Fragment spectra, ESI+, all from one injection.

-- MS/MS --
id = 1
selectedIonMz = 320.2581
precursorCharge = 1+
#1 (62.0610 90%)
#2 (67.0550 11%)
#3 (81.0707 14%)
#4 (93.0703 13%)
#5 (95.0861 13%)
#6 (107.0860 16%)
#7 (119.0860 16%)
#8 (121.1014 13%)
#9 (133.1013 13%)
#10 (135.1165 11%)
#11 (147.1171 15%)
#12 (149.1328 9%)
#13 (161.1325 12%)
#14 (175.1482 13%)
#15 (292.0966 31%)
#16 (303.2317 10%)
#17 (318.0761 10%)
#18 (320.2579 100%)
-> Fragments are those of a N-acylethanolamine. Mass fits NAE 18:4, C20H33NO2, as [M+H]+. Double-bond position and branching are not determined. Collision energy 27.5.
Peaks: 62.0610 C2H8NO+ | 67.0550 C5H7+ | 81.0707 C6H9+ | 93.0703 C7H9+ | 95.0861 C7H11+ | 107.0860 C8H11+ | 119.0860 C9H11+ | 121.1014 C9H13+ | 133.1013 C10H13+ | 135.1165 C10H15+ | 147.1171 C11H15+ | 149.1328 C11H17+ | 161.1325 C12H17+ | 175.1482 C13H19+ | 303.2317 C20H31O2+ (NH3 lost) | 320.2579 C20H34NO2+ precursor

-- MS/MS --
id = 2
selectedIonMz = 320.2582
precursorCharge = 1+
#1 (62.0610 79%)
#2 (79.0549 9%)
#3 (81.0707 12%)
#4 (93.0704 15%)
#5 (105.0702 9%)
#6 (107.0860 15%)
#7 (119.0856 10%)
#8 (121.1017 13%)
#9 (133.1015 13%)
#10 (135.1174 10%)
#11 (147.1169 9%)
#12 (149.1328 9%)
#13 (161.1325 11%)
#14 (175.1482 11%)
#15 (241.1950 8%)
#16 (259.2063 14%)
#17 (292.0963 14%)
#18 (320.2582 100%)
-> NAE 18:4, C20H33NO2, [M+H]+; N-acylethanolamine by its class-specific fragments. Collision energy 27.5.
Peaks: 62.0610 C2H8NO+ | 79.0549 C6H7+ | 81.0707 C6H9+ | 93.0704 C7H9+ | 105.0702 C8H9+ | 107.0860 C8H11+ | 119.0856 C9H11+ | 121.1017 C9H13+ | 133.1015 C10H13+ | 135.1174 C10H15+ | 147.1169 C11H15+ | 149.1328 C11H17+ | 161.1325 C12H17+ | 175.1482 C13H19+ | 241.1950 C18H25+ (C2H9NO2 lost) | 259.2063 C18H27O+ (C2H7NO lost) | 320.2582 C20H34NO2+ precursor

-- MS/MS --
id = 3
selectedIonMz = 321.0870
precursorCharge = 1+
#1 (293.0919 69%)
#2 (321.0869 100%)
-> Ion formula C18H13N2O4+; adduct and structure open. Confidence 0.91. Collision energy 27.5.
Peaks: 293.0919 C17H13N2O3+ (CO lost) | 321.0869 C18H13N2O4+ precursor

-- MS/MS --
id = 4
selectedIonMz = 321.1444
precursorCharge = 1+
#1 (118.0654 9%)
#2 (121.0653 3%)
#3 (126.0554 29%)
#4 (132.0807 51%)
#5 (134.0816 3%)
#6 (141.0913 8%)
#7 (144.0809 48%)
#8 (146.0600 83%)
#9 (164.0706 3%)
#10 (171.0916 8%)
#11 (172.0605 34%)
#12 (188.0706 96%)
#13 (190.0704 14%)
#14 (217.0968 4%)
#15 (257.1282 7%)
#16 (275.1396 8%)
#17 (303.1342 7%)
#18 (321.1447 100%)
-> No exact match. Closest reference: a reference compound, CC(O)CNC(Cc1c[nH]c2ccccc12)C(=O)O ([M+H]+ 263.1390), shifted by +58.0055 (+C2H2O2). Formula C16H20N2O5, [M+H]+. Treat the relationship as a lead only. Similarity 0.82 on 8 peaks. Collision energy 27.5.
Peaks: 118.0654 C8H8N+ | 126.0554 C6H8NO2+ | 132.0807 C9H10N+ | 144.0809 C10H10N+ | 146.0600 C9H8NO+ | 172.0605 C7H10NO4+ | 188.0706 C11H10NO2+ | 190.0704 C7H12NO5+ | 275.1396 C15H19N2O3+ (CH2O2 lost) | 321.1447 C16H21N2O5+ precursor

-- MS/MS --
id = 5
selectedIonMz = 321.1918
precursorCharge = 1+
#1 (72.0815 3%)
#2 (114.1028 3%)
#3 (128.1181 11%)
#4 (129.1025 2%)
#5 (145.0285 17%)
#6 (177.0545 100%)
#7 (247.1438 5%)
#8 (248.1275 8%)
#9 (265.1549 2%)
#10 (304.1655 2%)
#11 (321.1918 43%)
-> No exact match. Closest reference: Feruloyl agmatine, COc1cc(C=CC(=O)NCCCCN=C(N)N)ccc1O ([M+H]+ 307.1765), shifted by +14.0157 (+CH2). Formula C16H24N4O3, [M+H]+. The scaffold is a hypothesis. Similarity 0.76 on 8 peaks. Collision energy 27.5.
Peaks: 114.1028 C5H12N3+ | 128.1181 C6H14N3+ | 129.1025 C6H13N2O+ | 145.0285 C9H5O2+ | 177.0545 C10H9O3+ | 247.1438 C14H19N2O2+ (C2H6N2O lost) | 248.1275 C14H18NO3+ (C2H7N3 lost) | 304.1655 C16H22N3O3+ (NH3 lost) | 321.1918 C16H25N4O3+ precursor

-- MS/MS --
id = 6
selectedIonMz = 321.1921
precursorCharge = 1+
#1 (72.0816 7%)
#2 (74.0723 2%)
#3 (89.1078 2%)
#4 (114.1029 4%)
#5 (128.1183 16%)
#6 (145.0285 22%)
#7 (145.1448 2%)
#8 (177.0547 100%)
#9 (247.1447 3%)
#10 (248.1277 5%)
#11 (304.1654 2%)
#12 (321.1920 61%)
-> Ion C16H25N4O3+, likely [M+H]+ of C16H24N4O3; structure open. Confidence 0.96. Collision energy 27.5.
Peaks: 72.0816 C4H10N+ | 128.1183 C6H14N3+ | 145.0285 C9H5O2+ | 177.0547 C10H9O3+ | 248.1277 C14H18NO3+ (C2H7N3 lost) | 321.1920 C16H25N4O3+ precursor
Structure candidates for C16H24N4O3 [M+H]+, most likely first: CN=C(N)NCCCCNC(=O)C=Cc1ccc(O)c(OC)c1 (in silico), p=0.20 | none of these, p=0.80

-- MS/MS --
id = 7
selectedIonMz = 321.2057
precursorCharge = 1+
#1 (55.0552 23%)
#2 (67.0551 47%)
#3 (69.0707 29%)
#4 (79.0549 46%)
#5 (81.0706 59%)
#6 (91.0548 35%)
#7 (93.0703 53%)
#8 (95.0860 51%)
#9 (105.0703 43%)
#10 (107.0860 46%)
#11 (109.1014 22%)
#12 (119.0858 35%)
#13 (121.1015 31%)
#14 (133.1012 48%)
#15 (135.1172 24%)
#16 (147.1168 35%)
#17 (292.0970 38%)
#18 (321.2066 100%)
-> Ion formula C19H29O4+; adduct and structure open. Confidence 0.95. Collision energy 27.5.
Peaks: 55.0552 C4H7+ | 67.0551 C5H7+ | 69.0707 C5H9+ | 79.0549 C6H7+ | 81.0706 C6H9+ | 91.0548 C7H7+ | 93.0703 C7H9+ | 95.0860 C7H11+ | 105.0703 C8H9+ | 107.0860 C8H11+ | 109.1014 C8H13+ | 119.0858 C9H11+ | 121.1015 C9H13+ | 133.1012 C10H13+ | 135.1172 C10H15+ | 147.1168 C11H15+ | 321.2066 C19H29O4+ precursor

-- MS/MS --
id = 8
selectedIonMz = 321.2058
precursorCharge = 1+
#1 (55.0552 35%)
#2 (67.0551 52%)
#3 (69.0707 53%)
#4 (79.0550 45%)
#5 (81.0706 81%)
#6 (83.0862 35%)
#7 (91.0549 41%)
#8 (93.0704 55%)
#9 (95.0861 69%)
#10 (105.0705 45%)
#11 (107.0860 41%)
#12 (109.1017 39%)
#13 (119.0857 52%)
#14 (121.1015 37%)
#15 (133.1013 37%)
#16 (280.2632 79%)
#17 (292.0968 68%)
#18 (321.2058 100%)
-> Ion formula C19H29O4+; adduct and structure open. Confidence 1.00. Collision energy 27.5.
Peaks: 55.0552 C4H7+ | 67.0551 C5H7+ | 69.0707 C5H9+ | 79.0550 C6H7+ | 81.0706 C6H9+ | 83.0862 C6H11+ | 91.0549 C7H7+ | 93.0704 C7H9+ | 95.0861 C7H11+ | 105.0705 C8H9+ | 107.0860 C8H11+ | 109.1017 C8H13+ | 119.0857 C9H11+ | 121.1015 C9H13+ | 133.1013 C10H13+ | 321.2058 C19H29O4+ precursor

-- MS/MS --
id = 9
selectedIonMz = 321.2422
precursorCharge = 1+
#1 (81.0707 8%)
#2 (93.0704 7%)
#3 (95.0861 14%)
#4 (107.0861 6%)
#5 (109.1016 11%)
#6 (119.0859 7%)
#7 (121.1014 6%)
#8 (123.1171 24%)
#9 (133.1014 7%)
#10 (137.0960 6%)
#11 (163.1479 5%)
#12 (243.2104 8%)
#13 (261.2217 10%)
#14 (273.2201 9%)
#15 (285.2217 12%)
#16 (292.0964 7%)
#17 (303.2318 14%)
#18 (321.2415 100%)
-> Ion formula C20H33O3+; adduct and structure open. Confidence 1.00. Collision energy 27.5.
Peaks: 81.0707 C6H9+ | 93.0704 C7H9+ | 95.0861 C7H11+ | 107.0861 C8H11+ | 109.1016 C8H13+ | 119.0859 C9H11+ | 121.1014 C9H13+ | 123.1171 C9H15+ | 133.1014 C10H13+ | 137.0960 C9H13O+ | 163.1479 C12H19+ | 243.2104 C18H27+ (C2H6O3 lost) | 261.2217 C18H29O+ (C2H4O2 lost) | 285.2217 C20H29O+ (2 H2O lost) | 303.2318 C20H31O2+ (H2O lost) | 321.2415 C20H33O3+ precursor

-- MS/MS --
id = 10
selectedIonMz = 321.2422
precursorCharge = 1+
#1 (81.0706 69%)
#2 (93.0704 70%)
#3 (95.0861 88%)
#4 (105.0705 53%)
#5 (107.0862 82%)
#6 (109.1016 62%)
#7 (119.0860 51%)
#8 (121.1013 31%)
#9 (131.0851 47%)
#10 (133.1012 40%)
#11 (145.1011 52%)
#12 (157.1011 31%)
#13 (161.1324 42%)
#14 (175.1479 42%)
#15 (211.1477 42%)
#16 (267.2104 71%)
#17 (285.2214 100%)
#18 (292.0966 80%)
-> Ion C20H33O3+, likely [M+H]+ of C20H32O3; structure open. Confidence 0.90. Collision energy 27.5.
Peaks: 81.0706 C6H9+ | 93.0704 C7H9+ | 95.0861 C7H11+ | 105.0705 C8H9+ | 107.0862 C8H11+ | 109.1016 C8H13+ | 119.0860 C9H11+ | 121.1013 C9H13+ | 131.0851 C10H11+ | 133.1012 C10H13+ | 145.1011 C11H13+ | 157.1011 C12H13+ | 161.1324 C12H17+ | 175.1479 C13H19+ | 267.2104 C20H27+ (3 H2O lost) | 285.2214 C20H29O+ (2 H2O lost)
Structure candidates, most likely first: aphidicolin, CC1(CO)C(O)CCC2(C)C1CCC1CC3CC12CCC3(O)CO as [M+H-H2O]+, p=0.07 | CC1(C)CCC(O)C2(C)C1CCC13CC4CC(OC4(CO)C1)C32 as [M+H]+, p=0.05 | CC1C(=O)C23CC(O)C4C(C)(C)CCCC4(C)C2C(O)CC1C3 as [M+H]+, p=0.05 | none of these, p=0.83

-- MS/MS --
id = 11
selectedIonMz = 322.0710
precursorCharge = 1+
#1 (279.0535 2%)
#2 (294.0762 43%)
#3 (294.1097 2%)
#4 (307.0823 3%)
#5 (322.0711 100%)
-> Ion formula C18H12NO5+; adduct and structure open. Confidence 0.93. Collision energy 27.5.
Peaks: 294.0762 C17H12NO4+ (CO lost) | 322.0711 C18H12NO5+ precursor

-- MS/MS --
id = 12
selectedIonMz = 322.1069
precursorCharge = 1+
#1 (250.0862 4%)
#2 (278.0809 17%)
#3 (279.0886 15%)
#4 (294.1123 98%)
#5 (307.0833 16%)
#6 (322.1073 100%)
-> Ion formula C19H16NO4+; adduct and structure open. Confidence 0.99. Collision energy 27.5.
Peaks: 278.0809 C17H12NO3+ (C2H4O lost) | 279.0886 C17H13NO3+• | 294.1123 C18H16NO3+ (CO lost) | 307.0833 C18H13NO4+• | 322.1073 C19H16NO4+ precursor

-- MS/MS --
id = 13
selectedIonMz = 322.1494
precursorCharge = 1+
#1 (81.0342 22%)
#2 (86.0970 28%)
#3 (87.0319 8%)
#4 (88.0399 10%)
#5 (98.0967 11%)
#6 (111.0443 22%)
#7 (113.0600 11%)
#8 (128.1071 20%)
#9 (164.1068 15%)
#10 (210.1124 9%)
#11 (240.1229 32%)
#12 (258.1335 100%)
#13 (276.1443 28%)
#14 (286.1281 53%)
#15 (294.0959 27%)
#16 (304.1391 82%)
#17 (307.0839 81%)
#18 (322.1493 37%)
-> Ion C13H24NO8+, likely [M+H]+ of C13H23NO8; structure open. Confidence 0.95. Collision energy 27.5.
Peaks: 81.0342 C5H5O+ | 86.0970 C5H12N+ | 88.0399 C3H6NO2+ | 98.0967 C6H12N+ | 111.0443 C6H7O2+ | 113.0600 C6H9O2+ | 128.1071 C7H14NO+ | 164.1068 C10H14NO+ | 210.1124 C11H16NO3+ | 240.1229 C12H18NO4+ (CH6O4 lost) | 258.1335 C12H20NO5+ (CH2O2 + H2O lost) | 276.1443 C12H22NO6+ (CH2O2 lost) | 286.1281 C13H20NO6+ (2 H2O lost) | 304.1391 C13H22NO7+ (H2O lost) | 322.1493 C13H24NO8+ precursor

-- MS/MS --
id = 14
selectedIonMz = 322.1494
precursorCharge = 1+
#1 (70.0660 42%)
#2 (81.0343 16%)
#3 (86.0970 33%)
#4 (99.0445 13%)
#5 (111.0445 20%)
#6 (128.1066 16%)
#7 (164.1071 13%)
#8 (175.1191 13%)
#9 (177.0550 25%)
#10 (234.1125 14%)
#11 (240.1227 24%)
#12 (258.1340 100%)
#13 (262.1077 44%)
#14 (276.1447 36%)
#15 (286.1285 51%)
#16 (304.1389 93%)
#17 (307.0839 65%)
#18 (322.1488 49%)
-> Ion C13H24NO8+, likely [M+H]+ of C13H23NO8; structure open. Confidence 0.92. Collision energy 27.5.
Peaks: 70.0660 C4H8N+ | 81.0343 C5H5O+ | 86.0970 C5H12N+ | 99.0445 C5H7O2+ | 111.0445 C6H7O2+ | 128.1066 C7H14NO+ | 164.1071 C10H14NO+ | 177.0550 C10H9O3+ | 240.1227 C12H18NO4+ (CH6O4 lost) | 258.1340 C12H20NO5+ (CH2O2 + H2O lost) | 276.1447 C12H22NO6+ (CH2O2 lost) | 286.1285 C13H20NO6+ (2 H2O lost) | 304.1389 C13H22NO7+ (H2O lost) | 322.1488 C13H24NO8+ precursor

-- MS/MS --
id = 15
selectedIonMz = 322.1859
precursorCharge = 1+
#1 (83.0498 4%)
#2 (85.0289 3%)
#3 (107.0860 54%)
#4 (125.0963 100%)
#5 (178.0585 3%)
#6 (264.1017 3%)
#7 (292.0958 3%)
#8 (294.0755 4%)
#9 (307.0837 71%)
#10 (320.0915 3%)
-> Ion C14H28NO7+, likely [M+NH4]+ of C14H24O7; structure open. Confidence 0.93. Collision energy 27.5.
Peaks: 107.0860 C8H11+ | 125.0963 C8H13O+

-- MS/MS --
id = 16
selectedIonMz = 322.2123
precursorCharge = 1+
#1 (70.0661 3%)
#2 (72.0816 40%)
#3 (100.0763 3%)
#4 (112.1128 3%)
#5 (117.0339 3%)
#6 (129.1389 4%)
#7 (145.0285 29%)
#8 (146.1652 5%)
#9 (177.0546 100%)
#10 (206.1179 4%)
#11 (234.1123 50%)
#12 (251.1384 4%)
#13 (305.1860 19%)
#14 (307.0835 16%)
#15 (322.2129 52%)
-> Ion C17H28N3O3+, likely [M+H]+ of C17H27N3O3; structure open. Confidence 0.99. Collision energy 27.5.
Peaks: 72.0816 C4H10N+ | 129.1389 C7H17N2+ | 145.0285 C9H5O2+ | 146.1652 C7H20N3+ | 177.0546 C10H9O3+ | 234.1123 C13H16NO3+ (C4H12N2 lost) | 251.1384 C13H19N2O3+ (C4H9N lost) | 305.1860 C17H25N2O3+ (NH3 lost) | 322.2129 C17H28N3O3+ precursor
Structure candidates for C17H27N3O3 [M+H]+, most likely first: COc1cc(C=CC(=O)NCCCNCCCCN)ccc1O (in silico), p=0.18 | COc1cc(C=CC(=O)NCCCCNCCCN)ccc1O, p=0.16 | none of these, p=0.66

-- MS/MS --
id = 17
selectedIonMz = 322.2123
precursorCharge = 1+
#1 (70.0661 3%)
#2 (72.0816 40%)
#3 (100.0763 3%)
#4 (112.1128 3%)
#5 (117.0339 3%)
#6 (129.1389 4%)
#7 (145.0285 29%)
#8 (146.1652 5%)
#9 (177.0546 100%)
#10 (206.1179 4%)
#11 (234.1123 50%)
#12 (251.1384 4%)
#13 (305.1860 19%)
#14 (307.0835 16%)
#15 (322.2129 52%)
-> Ion C17H28N3O3+, likely [M+H]+ of C17H27N3O3; structure open. Confidence 0.99. Collision energy 27.5.
Peaks: 72.0816 C4H10N+ | 129.1389 C7H17N2+ | 145.0285 C9H5O2+ | 146.1652 C7H20N3+ | 177.0546 C10H9O3+ | 234.1123 C13H16NO3+ (C4H12N2 lost) | 251.1384 C13H19N2O3+ (C4H9N lost) | 305.1860 C17H25N2O3+ (NH3 lost) | 322.2129 C17H28N3O3+ precursor
Structure candidates for C17H27N3O3 [M+H]+, most likely first: COc1cc(C=CC(=O)NCCCNCCCCN)ccc1O (in silico), p=0.18 | COc1cc(C=CC(=O)NCCCCNCCCN)ccc1O, p=0.16 | none of these, p=0.66

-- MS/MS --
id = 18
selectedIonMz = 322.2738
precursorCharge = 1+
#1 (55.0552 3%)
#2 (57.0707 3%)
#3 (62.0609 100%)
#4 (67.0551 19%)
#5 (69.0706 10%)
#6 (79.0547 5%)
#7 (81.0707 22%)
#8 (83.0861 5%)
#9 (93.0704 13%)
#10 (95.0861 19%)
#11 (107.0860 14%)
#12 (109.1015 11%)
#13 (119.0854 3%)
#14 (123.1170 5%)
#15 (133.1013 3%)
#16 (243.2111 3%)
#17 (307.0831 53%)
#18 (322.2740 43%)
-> Level 3: NAE 18:3 | C20H35NO2 | [M+H]+. Collision energy 27.5.
Peaks: 62.0609 C2H8NO+ | 67.0551 C5H7+ | 69.0706 C5H9+ | 79.0547 C6H7+ | 81.0707 C6H9+ | 83.0861 C6H11+ | 93.0704 C7H9+ | 95.0861 C7H11+ | 107.0860 C8H11+ | 109.1015 C8H13+ | 123.1170 C9H15+ | 322.2740 C20H36NO2+ precursor

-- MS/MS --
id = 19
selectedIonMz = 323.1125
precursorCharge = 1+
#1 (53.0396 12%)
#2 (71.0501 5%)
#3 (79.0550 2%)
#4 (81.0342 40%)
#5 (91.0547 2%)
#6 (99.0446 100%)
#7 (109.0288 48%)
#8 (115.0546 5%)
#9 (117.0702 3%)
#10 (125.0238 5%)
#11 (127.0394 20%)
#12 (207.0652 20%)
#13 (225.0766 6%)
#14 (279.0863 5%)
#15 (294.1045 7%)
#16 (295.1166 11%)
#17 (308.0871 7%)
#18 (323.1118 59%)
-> Ion formula C16H19O7+; adduct and structure open. Confidence 0.99. Collision energy 27.5.
Peaks: 53.0396 C4H5+ | 71.0501 C4H7O+ | 81.0342 C5H5O+ | 99.0446 C5H7O2+ | 109.0288 C6H5O2+ | 115.0546 C9H7+ | 125.0238 C6H5O3+ | 127.0394 C6H7O3+ | 207.0652 C11H11O4+ | 225.0766 C11H13O5+ (C5H6O2 lost) | 279.0863 C14H15O6+ (C2H4O lost) | 295.1166 C15H19O6+ (CO lost) | 323.1118 C16H19O7+ precursor

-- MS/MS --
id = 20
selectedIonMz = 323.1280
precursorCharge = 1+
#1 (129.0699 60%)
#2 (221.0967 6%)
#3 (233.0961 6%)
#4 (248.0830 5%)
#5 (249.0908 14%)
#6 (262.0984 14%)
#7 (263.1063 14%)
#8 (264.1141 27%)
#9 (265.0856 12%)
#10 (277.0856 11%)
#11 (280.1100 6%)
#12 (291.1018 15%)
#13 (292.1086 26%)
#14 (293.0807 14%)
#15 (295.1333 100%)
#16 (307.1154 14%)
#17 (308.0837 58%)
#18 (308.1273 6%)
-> Ion formula C20H19O4+; adduct and structure open. Confidence 0.98. Collision energy 27.5.
Peaks: 129.0699 C10H9+ | 221.0967 C16H13O+ | 233.0961 C17H13O+ (C3H6O3 lost) | 249.0908 C17H13O2+ (C3H6O2 lost) | 262.0984 C18H14O2+• | 263.1063 C18H15O2+ (C2H4O2 lost) | 264.1141 C18H16O2+• | 265.0856 C17H13O3+ (C3H6O lost) | 277.0856 C18H13O3+ (C2H6O lost) | 291.1018 C19H15O3+ (CH4O lost) | 292.1086 C19H16O3+• | 293.0807 C18H13O4+ (C2H6 lost) | 295.1333 C19H19O3+ (CO lost)

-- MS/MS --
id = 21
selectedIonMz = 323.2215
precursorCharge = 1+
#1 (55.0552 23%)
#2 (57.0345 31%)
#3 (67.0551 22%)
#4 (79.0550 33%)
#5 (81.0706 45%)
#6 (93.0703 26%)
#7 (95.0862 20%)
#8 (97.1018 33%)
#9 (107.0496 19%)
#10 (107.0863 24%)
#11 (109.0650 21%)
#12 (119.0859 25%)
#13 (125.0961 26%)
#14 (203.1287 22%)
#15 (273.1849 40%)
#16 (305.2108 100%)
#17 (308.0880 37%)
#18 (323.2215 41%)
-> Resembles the [M+H-H2O]+ spectrum of FA 18:3;O2 (m/z 293.2111); the precursor differs by +CH2O. That gives C19H31O4+. The link is tentative. Collision energy 27.5.
Peaks: 55.0552 C4H7+ | 57.0345 C3H5O+ | 67.0551 C5H7+ | 79.0550 C6H7+ | 81.0706 C6H9+ | 93.0703 C7H9+ | 95.0862 C7H11+ | 97.1018 C7H13+ | 107.0496 C7H7O+ | 107.0863 C8H11+ | 109.0650 C7H9O+ | 119.0859 C9H11+ | 125.0961 C8H13O+ | 305.2108 C19H29O3+ (H2O lost) | 323.2215 C19H31O4+ precursor

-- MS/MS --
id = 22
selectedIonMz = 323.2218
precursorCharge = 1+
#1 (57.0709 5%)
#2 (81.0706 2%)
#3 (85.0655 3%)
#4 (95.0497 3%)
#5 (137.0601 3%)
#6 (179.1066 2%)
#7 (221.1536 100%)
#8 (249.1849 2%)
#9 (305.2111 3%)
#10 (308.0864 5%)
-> Ion formula probably C19H31O4+. Confidence 0.60. Collision energy 27.5.
Peaks: 57.0709 C4H9+ | 221.1536 C14H21O2+

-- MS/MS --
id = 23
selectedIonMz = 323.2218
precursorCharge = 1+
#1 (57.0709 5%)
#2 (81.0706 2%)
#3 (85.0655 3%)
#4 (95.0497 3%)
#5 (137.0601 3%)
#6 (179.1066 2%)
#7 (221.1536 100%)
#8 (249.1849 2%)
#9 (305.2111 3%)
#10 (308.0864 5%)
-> Ion formula probably C19H31O4+. Confidence 0.60. Collision energy 27.5.
Peaks: 57.0709 C4H9+ | 221.1536 C14H21O2+

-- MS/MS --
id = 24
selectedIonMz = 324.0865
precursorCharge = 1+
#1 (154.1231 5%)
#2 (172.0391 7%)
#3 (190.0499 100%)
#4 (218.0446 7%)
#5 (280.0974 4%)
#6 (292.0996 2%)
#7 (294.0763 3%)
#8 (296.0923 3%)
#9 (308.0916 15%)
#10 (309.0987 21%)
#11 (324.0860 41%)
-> Ion C18H14NO5+, likely [M+H]+ of C18H13NO5; structure open. Confidence 0.97. Collision energy 27.5.
Peaks: 172.0391 C10H6NO2+ | 190.0499 C10H8NO3+ | 218.0446 C11H8NO4+ | 280.0974 C17H14NO3+ (CO2 lost) | 324.0860 C18H14NO5+ precursor

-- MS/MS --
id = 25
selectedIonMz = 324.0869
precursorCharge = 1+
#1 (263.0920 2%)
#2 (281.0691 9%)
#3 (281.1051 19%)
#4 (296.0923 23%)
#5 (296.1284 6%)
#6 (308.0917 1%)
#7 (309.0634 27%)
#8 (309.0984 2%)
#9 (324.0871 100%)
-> Ion formula C18H14NO5+; adduct and structure open. Confidence 0.97. Collision energy 27.5.
Peaks: 281.0691 C16H11NO4+• | 296.0923 C17H14NO4+ (CO lost) | 309.0634 C17H11NO5+• | 324.0871 C18H14NO5+ precursor

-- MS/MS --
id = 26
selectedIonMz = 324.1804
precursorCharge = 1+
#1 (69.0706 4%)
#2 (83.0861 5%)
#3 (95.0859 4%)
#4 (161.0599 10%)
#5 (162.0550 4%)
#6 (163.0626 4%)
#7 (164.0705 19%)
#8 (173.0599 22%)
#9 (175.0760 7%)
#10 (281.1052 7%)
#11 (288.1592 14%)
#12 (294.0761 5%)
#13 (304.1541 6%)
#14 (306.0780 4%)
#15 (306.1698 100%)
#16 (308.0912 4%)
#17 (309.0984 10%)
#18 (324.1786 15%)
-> Ion C17H26NO5+, likely [M+H]+ of C17H25NO5; structure open. Confidence 0.97. Collision energy 27.5.
Peaks: 69.0706 C5H9+ | 83.0861 C6H11+ | 95.0859 C7H11+ | 161.0599 C10H9O2+ | 162.0550 C9H8NO2+ | 164.0705 C9H10NO2+ | 173.0599 C11H9O2+ | 175.0760 C11H11O2+ | 288.1592 C17H22NO3+ (2 H2O lost) | 306.1698 C17H24NO4+ (H2O lost) | 324.1786 C17H26NO5+ precursor
Structure candidates for C17H25NO5 [M+H]+, most likely first: O=C(O)CCCCCCCC1NCC(O)c2cc(O)c(O)cc21 (in silico), p=0.13 | none of these, p=0.87

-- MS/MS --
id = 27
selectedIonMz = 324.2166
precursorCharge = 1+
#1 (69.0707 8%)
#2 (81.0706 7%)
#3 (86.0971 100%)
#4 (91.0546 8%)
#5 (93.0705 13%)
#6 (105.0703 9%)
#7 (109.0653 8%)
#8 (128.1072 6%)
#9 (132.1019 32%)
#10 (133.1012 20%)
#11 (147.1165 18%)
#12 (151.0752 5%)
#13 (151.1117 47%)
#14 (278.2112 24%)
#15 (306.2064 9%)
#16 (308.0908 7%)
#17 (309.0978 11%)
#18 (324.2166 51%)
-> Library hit: JA-L-Ile; C18H29NO4; [M+H]+; CCC=CCC1C(=O)CCC1CC(=O)NC(C(=O)O)C(C)CC. A positional isomer or stereoisomer could give the same spectrum. Collision energy 27.5.
Peaks: 69.0707 C5H9+ | 81.0706 C6H9+ | 86.0971 C5H12N+ | 91.0546 C7H7+ | 93.0705 C7H9+ | 105.0703 C8H9+ | 109.0653 C7H9O+ | 128.1072 C7H14NO+ | 132.1019 C6H14NO2+ | 133.1012 C10H13+ | 147.1165 C11H15+ | 151.1117 C10H15O+ | 278.2112 C17H28NO2+ (CH2O2 lost) | 306.2064 C18H28NO3+ (H2O lost) | 324.2166 C18H30NO4+ precursor

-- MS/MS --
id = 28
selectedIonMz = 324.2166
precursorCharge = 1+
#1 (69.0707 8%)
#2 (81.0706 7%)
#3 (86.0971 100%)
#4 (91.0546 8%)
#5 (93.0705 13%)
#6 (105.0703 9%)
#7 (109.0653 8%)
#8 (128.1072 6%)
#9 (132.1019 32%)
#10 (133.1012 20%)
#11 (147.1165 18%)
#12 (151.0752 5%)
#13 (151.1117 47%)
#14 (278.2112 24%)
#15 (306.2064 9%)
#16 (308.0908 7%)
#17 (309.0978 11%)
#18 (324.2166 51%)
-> Level 2: JA-L-Ile | C18H29NO4 | [M+H]+ | CCC=CCC1C(=O)CCC1CC(=O)NC(C(=O)O)C(C)CC No standard was run, so an isomer is possible. Collision energy 27.5.
Peaks: 69.0707 C5H9+ | 81.0706 C6H9+ | 86.0971 C5H12N+ | 91.0546 C7H7+ | 93.0705 C7H9+ | 105.0703 C8H9+ | 109.0653 C7H9O+ | 128.1072 C7H14NO+ | 132.1019 C6H14NO2+ | 133.1012 C10H13+ | 147.1165 C11H15+ | 151.1117 C10H15O+ | 278.2112 C17H28NO2+ (CH2O2 lost) | 306.2064 C18H28NO3+ (H2O lost) | 324.2166 C18H30NO4+ precursor

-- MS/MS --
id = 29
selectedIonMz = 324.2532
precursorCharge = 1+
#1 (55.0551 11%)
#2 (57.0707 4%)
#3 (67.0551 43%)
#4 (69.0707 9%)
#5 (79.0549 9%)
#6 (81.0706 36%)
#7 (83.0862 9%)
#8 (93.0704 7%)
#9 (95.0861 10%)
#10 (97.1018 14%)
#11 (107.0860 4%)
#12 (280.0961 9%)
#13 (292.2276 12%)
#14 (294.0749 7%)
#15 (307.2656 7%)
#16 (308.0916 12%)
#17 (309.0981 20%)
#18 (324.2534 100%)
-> Ion formula C19H34NO3+; adduct and structure open. Confidence 0.99. Collision energy 27.5.
Peaks: 55.0551 C4H7+ | 57.0707 C4H9+ | 67.0551 C5H7+ | 69.0707 C5H9+ | 79.0549 C6H7+ | 81.0706 C6H9+ | 83.0862 C6H11+ | 93.0704 C7H9+ | 95.0861 C7H11+ | 97.1018 C7H13+ | 107.0860 C8H11+ | 292.2276 C18H30NO2+ (CH4O lost) | 324.2534 C19H34NO3+ precursor

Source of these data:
Study organism: Coptis chinensis
Mass spectrometer: Q Exactive
Project: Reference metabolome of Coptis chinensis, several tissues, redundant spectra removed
